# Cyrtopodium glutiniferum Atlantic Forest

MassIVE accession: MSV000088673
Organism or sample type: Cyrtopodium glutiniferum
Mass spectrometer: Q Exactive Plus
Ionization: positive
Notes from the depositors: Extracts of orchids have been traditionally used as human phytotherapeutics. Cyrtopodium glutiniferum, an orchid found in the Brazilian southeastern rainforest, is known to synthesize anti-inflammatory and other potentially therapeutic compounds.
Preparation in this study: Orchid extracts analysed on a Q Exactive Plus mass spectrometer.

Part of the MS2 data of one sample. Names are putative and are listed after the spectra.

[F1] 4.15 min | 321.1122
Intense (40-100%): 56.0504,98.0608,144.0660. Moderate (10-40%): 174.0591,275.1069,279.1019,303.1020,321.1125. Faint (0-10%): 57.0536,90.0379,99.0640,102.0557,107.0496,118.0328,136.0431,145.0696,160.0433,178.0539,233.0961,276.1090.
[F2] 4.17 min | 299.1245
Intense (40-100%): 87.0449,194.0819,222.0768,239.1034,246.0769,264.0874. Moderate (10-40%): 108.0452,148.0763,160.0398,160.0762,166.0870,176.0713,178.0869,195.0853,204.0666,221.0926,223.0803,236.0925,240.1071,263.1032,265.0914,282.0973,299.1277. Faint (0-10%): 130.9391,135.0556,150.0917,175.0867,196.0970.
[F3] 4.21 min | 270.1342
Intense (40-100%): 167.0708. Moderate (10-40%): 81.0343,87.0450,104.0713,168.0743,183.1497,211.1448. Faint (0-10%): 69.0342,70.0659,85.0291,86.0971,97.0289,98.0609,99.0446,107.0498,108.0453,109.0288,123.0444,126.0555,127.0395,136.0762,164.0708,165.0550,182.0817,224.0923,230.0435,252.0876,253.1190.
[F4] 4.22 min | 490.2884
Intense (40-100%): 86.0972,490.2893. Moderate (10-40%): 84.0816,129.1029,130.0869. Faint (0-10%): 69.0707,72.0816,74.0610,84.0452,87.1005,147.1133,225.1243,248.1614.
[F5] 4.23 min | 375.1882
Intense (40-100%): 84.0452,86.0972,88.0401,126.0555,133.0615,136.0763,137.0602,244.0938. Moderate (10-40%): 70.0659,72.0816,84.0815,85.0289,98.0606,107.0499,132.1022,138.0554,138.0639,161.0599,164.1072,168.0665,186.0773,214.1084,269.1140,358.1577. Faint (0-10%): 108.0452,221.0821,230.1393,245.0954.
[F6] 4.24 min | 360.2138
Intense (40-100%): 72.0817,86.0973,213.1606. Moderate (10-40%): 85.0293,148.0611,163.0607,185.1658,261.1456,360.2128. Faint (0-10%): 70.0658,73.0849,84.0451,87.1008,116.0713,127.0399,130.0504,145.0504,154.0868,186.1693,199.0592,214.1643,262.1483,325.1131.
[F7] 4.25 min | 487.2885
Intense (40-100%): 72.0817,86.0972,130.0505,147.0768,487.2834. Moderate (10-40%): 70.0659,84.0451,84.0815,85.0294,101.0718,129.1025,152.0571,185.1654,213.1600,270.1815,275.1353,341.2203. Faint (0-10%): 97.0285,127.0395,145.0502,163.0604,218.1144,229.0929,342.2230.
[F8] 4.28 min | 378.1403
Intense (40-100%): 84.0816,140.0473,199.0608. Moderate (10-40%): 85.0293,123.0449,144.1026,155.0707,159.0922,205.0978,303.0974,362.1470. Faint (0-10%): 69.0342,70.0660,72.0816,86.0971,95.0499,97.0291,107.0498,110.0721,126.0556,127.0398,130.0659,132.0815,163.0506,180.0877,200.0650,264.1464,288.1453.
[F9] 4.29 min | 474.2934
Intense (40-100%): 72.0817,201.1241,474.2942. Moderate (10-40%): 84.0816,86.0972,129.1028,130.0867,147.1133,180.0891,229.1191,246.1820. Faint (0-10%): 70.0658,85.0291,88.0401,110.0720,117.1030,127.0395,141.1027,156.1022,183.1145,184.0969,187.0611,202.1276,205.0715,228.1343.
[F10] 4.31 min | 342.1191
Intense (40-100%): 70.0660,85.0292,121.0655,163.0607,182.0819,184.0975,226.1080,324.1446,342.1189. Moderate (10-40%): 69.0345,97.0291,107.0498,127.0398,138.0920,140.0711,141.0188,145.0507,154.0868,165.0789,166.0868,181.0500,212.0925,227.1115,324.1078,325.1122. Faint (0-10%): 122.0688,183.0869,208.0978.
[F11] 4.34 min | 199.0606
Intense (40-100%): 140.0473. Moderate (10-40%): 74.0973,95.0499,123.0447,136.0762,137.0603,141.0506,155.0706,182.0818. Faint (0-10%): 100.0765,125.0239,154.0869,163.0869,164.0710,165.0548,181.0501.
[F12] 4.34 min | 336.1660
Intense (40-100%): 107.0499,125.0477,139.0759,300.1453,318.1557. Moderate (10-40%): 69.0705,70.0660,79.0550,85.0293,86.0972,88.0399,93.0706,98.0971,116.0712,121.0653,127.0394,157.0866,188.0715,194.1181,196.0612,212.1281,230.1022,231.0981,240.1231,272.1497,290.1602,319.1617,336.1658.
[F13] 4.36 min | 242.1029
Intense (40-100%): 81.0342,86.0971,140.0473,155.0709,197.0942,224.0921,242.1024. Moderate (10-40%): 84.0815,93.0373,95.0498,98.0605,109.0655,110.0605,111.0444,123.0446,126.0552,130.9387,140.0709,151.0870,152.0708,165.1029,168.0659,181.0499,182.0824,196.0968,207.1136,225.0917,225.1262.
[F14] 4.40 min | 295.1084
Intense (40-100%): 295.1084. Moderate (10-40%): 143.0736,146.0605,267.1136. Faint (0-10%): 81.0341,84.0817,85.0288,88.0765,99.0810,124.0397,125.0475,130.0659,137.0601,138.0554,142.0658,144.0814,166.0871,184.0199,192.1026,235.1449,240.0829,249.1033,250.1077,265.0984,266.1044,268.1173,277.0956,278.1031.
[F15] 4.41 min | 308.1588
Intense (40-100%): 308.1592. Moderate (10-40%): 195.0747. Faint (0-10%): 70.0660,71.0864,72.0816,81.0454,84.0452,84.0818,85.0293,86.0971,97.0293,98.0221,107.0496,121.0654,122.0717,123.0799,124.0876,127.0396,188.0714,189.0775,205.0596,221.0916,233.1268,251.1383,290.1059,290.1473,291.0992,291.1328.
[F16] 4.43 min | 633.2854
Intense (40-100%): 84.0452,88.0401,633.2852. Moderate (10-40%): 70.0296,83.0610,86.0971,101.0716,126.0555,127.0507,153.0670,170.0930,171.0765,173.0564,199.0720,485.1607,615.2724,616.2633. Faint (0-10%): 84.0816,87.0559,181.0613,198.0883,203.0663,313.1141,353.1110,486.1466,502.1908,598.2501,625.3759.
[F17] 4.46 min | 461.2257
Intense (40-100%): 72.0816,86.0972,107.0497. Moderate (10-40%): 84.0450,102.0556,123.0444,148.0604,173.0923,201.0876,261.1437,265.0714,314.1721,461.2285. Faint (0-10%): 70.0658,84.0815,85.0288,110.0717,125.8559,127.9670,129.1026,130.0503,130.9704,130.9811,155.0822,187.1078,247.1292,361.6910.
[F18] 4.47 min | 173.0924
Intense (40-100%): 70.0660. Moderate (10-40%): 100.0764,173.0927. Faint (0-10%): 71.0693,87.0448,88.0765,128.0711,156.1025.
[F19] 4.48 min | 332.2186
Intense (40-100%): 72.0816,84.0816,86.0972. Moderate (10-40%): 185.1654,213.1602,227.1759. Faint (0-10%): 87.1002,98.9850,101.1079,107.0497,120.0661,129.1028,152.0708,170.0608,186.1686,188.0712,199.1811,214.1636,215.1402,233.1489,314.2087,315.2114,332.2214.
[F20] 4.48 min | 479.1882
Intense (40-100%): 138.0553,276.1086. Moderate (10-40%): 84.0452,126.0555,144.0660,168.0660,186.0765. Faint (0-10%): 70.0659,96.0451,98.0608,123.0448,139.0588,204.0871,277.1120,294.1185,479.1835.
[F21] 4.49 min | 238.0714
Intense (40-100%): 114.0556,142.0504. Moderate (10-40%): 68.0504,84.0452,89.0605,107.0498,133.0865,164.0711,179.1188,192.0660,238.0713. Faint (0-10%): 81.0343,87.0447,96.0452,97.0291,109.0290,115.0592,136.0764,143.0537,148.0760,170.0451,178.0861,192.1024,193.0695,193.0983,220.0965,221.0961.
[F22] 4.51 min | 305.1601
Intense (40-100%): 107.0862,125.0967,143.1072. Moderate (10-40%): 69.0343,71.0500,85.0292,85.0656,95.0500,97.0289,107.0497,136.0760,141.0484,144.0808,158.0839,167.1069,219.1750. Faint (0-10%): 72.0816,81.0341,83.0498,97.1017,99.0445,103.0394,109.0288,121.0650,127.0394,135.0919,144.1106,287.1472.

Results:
F1 (321.1122): Ion C12H21N2O6S+, likely [M+H]+ of C12H20N2O6S; structure open. Likely class: Carboxylic acids and derivatives.
Ranked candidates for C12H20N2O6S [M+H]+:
  CC(O)=NC(CCSCCC(N=C(C)O)C(=O)O)C(=O)O (in silico) 14%
  none of these 86%
F2 (299.1245): The ion is C13H19N2O6+.
F3 (270.1342): Ion C13H20NO5+, likely [M+H]+ of C13H19NO5; structure open.
F4 (490.2884): The ion is C21H40N5O8+. Likely class: Polypeptides.
F5 (375.1882): Ion C15H27N4O7+, likely [M+H]+ of C15H26N4O7; structure open.
F6 (360.2138): Ion C16H30N3O6+, likely [M+H]+ of C16H29N3O6; structure open. Likely class: Polypeptides.
Ranked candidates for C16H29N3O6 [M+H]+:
  Ile-Val-Glu, CCC(C)C(N)C(=O)NC(C(=O)NC(CCC(=O)O)C(=O)O)C(C)C 48%
  Leu-Val-Glu, CC(C)CC(N)C(=O)NC(C(=O)NC(CCC(=O)O)C(=O)O)C(C)C 6%
  Val-Ile-Glu, CCC(C)C(NC(=O)C(N)C(C)C)C(=O)NC(CCC(=O)O)C(=O)O 4%
  none of these 42%
F7 (487.2885): Ion C21H39N6O7+, likely [M+H]+ of C21H38N6O7; structure open.
F8 (378.1403): The ion is C15H24NO10+. Likely class: Tannins.
F9 (474.2934): The ion is C21H40N5O7+. Likely class: Polypeptides.
F10 (342.1191): Ion C15H20NO8+, likely [M+H]+ of C15H19NO8; structure open.
F11 (199.0606): Ion C9H11O5+, likely [M+H]+ of C9H10O5; structure open. Likely class: Benzene and substituted derivatives.
Ranked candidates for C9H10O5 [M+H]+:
  Syringic acid, COc1cc(C(=O)O)cc(OC)c1O 14%
  3-Hydroxy-4,5-dimethoxybenzoic acid, COc1cc(C(=O)O)cc(O)c1OC 8%
  none of these 78%
F12 (336.1660): Ion C14H26NO8+, likely [M+H]+ of C14H25NO8; structure open.
F13 (242.1029): The ion is C11H16NO5+.
F14 (295.1084): Ion C17H15N2O3+, likely [M+H]+ of C17H14N2O3; structure open.
F15 (308.1588): Ion C13H23N3NaO4+, likely [M+Na]+ of C13H23N3O4; structure open. Likely class: Carboxylic acids and derivatives.
F16 (633.2854): Ion C24H41N8O12+, likely [M+H]+ of C24H40N8O12; structure open.
F17 (461.2257): Ion C19H33N4O9+, likely [M+H]+ of C19H32N4O9; structure open. Likely class: Polypeptides.
F18 (173.0924): The ion is C7H13N2O3+. Likely class: Carboxylic acids and derivatives.
F19 (332.2186): Ion C15H30N3O5+, likely [M+H]+ of C15H29N3O5; structure open.
Ranked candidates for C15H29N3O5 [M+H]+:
  Leu-Val-Thr, CC(C)CC(N)C(=O)NC(C(=O)NC(C(=O)O)C(C)O)C(C)C 9%
  Ile-Val-Thr, CCC(C)C(N)C(=O)NC(C(=O)NC(C(=O)O)C(C)O)C(C)C 3%
  none of these 88%
F20 (479.1882): The ion is C19H31N2O12+. Likely class: Organooxygen compounds.
F21 (238.0714): Ion C11H12NO5+, likely [M+H]+ of C11H11NO5; structure open. Likely class: Carboxylic acids and derivatives.
Ranked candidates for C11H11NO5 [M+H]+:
  O=C(CN1C(=O)CCC1C(=O)O)c1ccco1 43%
  none of these 57%
F22 (305.1601): Best ion formula, uncertain: C14H25O7+.
